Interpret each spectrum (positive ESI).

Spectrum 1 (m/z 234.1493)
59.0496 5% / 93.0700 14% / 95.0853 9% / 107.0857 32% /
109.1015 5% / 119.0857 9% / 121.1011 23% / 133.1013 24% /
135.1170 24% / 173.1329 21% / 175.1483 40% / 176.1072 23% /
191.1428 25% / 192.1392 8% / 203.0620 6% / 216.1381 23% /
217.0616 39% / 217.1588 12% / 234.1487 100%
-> Ion formula C14H20NO2+; adduct and structure open. tR 2.6 min.
Assigned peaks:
  59.0496: C3H7O+ (loss of C11H13NO)
  93.0700: C7H9+ (loss of C7H11NO2)
  95.0853: C7H11+ (loss of C7H9NO2)
  107.0857: C8H11+ (loss of C6H9NO2)
  109.1015: C8H13+ (loss of C6H7NO2)
  119.0857: C9H11+ (loss of C5H9NO2)
  121.1011: C9H13+ (loss of C5H7NO2)
  133.1013: C10H13+ (loss of C4H7NO2)
  135.1170: C10H15+ (loss of C4H5NO2)
  173.1329: C13H17+ (loss of CH3NO2)
  175.1483: C13H19+ (loss of CHNO2)
  176.1072: C11H14NO+ (loss of C3H6O)
  191.1428: C13H19O+ (loss of HNCO)
  192.1392: C12H18NO+ (loss of C2H2O)
  216.1381: C14H18NO+ (loss of H2O)
  234.1487: C14H20NO2+ precursor

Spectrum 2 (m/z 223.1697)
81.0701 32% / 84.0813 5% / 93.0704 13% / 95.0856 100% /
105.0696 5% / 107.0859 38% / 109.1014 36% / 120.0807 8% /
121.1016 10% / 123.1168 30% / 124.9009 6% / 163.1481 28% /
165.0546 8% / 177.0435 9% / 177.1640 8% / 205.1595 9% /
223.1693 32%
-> Ion formula C14H23O2+; adduct and structure open. tR 2.6 min.
Assigned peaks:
  81.0701: C6H9+ (loss of C8H14O2)
  93.0704: C7H9+ (loss of C7H14O2)
  95.0856: C7H11+ (loss of C7H12O2)
  105.0696: C8H9+ (loss of C6H14O2)
  107.0859: C8H11+ (loss of C6H12O2)
  109.1014: C8H13+ (loss of C6H10O2)
  121.1016: C9H13+ (loss of C5H10O2)
  123.1168: C9H15+ (loss of C5H8O2)
  163.1481: C12H19+ (loss of C2H4O2)
  177.1640: C13H21+ (loss of CH2O2)
  205.1595: C14H21O+ (loss of H2O)
  223.1693: C14H23O2+ precursor

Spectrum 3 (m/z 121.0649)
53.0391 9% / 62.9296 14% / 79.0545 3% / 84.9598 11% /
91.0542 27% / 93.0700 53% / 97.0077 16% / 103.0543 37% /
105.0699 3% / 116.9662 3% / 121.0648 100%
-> Ion formula C8H9O+; adduct and structure open. tR 2.6 min.
Assigned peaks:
  53.0391: C4H5+ (loss of C4H4O)
  79.0545: C6H7+ (loss of C2H2O)
  91.0542: C7H7+ (loss of CH2O)
  93.0700: C7H9+ (loss of CO)
  103.0543: C8H7+ (loss of H2O)
  121.0648: C8H9O+ precursor

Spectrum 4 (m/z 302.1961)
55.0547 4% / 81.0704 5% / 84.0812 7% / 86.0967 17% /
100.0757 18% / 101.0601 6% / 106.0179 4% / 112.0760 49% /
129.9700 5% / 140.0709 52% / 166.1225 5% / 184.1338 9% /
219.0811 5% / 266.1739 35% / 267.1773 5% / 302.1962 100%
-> C15H28NO5+; most likely C15H27NO5 as [M+H]+. No structure assigned. tR 2.6 min.
Assigned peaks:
  55.0547: C4H7+
  81.0704: C6H9+
  84.0812: C5H10N+
  86.0967: C5H12N+
  100.0757: C5H10NO+
  101.0601: C5H9O2+
  112.0760: C6H10NO+ (loss of C9H18O4)
  140.0709: C7H10NO2+ (loss of C8H18O3)
  166.1225: C10H16NO+ (loss of C5H12O4)
  184.1338: C10H18NO2+ (loss of C5H10O3)
  302.1962: C15H28NO5+ precursor

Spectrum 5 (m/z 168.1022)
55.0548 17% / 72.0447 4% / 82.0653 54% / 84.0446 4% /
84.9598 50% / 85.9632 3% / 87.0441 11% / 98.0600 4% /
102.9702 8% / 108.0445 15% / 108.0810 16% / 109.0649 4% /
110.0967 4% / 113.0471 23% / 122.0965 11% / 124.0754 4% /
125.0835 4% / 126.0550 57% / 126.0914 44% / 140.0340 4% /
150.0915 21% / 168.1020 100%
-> Ion formula C9H14NO2+; adduct and structure open. tR 2.7 min.
Assigned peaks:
  55.0548: C4H7+ (loss of C5H7NO2)
  72.0447: C3H6NO+ (loss of C6H8O)
  82.0653: C5H8N+ (loss of C4H6O2)
  84.0446: C4H6NO+ (loss of C5H8O)
  87.0441: C4H7O2+ (loss of C5H7N)
  98.0600: C5H8NO+ (loss of C4H6O)
  108.0445: C6H6NO+ (loss of C3H8O)
  108.0810: C7H10N+ (loss of C2H4O2)
  109.0649: C7H9O+ (loss of C2H5NO)
  110.0967: C7H12N+ (loss of C2H2O2)
  122.0965: C8H12N+ (loss of CH2O2)
  124.0754: C7H10NO+ (loss of C2H4O)
  126.0550: C6H8NO2+ (loss of C3H6)
  126.0914: C7H12NO+ (loss of C2H2O)
  150.0915: C9H12NO+ (loss of H2O)
  168.1020: C9H14NO2+ precursor

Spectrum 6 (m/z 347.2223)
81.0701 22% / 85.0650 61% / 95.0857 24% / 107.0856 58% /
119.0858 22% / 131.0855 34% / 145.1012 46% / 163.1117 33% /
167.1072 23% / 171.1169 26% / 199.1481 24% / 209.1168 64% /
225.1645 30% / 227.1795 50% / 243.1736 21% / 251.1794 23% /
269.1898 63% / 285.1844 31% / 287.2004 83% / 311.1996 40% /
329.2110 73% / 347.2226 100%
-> Ion formula C21H31O4+; adduct and structure open. tR 2.7 min.
Assigned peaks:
  81.0701: C6H9+
  85.0650: C5H9O+
  95.0857: C7H11+
  107.0856: C8H11+
  119.0858: C9H11+
  131.0855: C10H11+
  145.1012: C11H13+
  163.1117: C11H15O+ (loss of C10H16O3)
  167.1072: C10H15O2+ (loss of C11H16O2)
  171.1169: C13H15+ (loss of C8H16O4)
  199.1481: C15H19+ (loss of C6H12O4)
  209.1168: C12H17O3+ (loss of C9H14O)
  225.1645: C17H21+ (loss of C4H10O4)
  227.1795: C17H23+ (loss of C4H8O4)
  243.1736: C17H23O+ (loss of C4H8O3)
  251.1794: C19H23+ (loss of C2H8O4)
  269.1898: C19H25O+ (loss of C2H6O3)
  285.1844: C19H25O2+ (loss of C2H6O2)
  287.2004: C19H27O2+ (loss of C2H4O2)
  311.1996: C21H27O2+ (loss of 2 H2O)
  329.2110: C21H29O3+ (loss of H2O)
  347.2226: C21H31O4+ precursor

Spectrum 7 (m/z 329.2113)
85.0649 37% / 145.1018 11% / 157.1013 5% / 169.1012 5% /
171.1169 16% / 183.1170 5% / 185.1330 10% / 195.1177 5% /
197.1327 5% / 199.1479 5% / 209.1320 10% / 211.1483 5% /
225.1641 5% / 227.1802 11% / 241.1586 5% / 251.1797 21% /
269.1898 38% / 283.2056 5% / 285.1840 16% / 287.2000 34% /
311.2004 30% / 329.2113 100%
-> Ion formula C21H29O3+; adduct and structure open. tR 2.7 min.
Assigned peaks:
  85.0649: C5H9O+
  145.1018: C11H13+ (loss of C10H16O3)
  157.1013: C12H13+ (loss of C9H16O3)
  169.1012: C13H13+ (loss of C8H16O3)
  171.1169: C13H15+ (loss of C8H14O3)
  183.1170: C14H15+ (loss of C7H14O3)
  185.1330: C14H17+ (loss of C7H12O3)
  195.1177: C15H15+ (loss of C6H14O3)
  197.1327: C15H17+ (loss of C6H12O3)
  199.1479: C15H19+ (loss of C6H10O3)
  209.1320: C16H17+ (loss of C5H12O3)
  211.1483: C16H19+ (loss of C5H10O3)
  225.1641: C17H21+ (loss of C4H8O3)
  227.1802: C17H23+ (loss of C4H6O3)
  241.1586: C17H21O+ (loss of C4H8O2)
  251.1797: C19H23+ (loss of C2H6O3)
  269.1898: C19H25O+ (loss of C2H4O2)
  283.2056: C20H27O+ (loss of CH2O2)
  285.1840: C19H25O2+ (loss of C2H4O)
  287.2000: C19H27O2+ (loss of C2H2O)
  311.2004: C21H27O2+ (loss of H2O)
  329.2113: C21H29O3+ precursor

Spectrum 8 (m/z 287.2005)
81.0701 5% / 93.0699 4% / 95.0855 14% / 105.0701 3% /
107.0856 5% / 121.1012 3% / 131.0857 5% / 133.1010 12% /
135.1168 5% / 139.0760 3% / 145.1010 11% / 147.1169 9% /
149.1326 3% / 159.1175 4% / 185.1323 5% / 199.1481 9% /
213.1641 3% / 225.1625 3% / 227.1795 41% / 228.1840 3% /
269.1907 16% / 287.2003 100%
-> Ion formula C19H27O2+; adduct and structure open. tR 2.7 min.
Assigned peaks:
  81.0701: C6H9+
  93.0699: C7H9+ (loss of C12H18O2)
  95.0855: C7H11+ (loss of C12H16O2)
  105.0701: C8H9+ (loss of C11H18O2)
  107.0856: C8H11+ (loss of C11H16O2)
  121.1012: C9H13+ (loss of C10H14O2)
  131.0857: C10H11+ (loss of C9H16O2)
  133.1010: C10H13+ (loss of C9H14O2)
  135.1168: C10H15+ (loss of C9H12O2)
  139.0760: C8H11O2+ (loss of C11H16)
  145.1010: C11H13+ (loss of C8H14O2)
  147.1169: C11H15+ (loss of C8H12O2)
  149.1326: C11H17+ (loss of C8H10O2)
  159.1175: C12H15+ (loss of C7H12O2)
  185.1323: C14H17+ (loss of C5H10O2)
  199.1481: C15H19+ (loss of C4H8O2)
  213.1641: C16H21+ (loss of C3H6O2)
  227.1795: C17H23+ (loss of C2H4O2)
  269.1907: C19H25O+ (loss of H2O)
  287.2003: C19H27O2+ precursor

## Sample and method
Sample origin: Rattus
Instrument: Q Exactive
Study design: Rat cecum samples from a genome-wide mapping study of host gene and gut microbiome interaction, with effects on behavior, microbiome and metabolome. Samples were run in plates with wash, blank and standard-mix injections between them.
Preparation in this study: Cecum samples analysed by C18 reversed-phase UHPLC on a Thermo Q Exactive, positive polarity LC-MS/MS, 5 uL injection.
Material: cecum
Method: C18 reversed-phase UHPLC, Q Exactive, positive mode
Title: SEED - Rat Cecum
MassIVE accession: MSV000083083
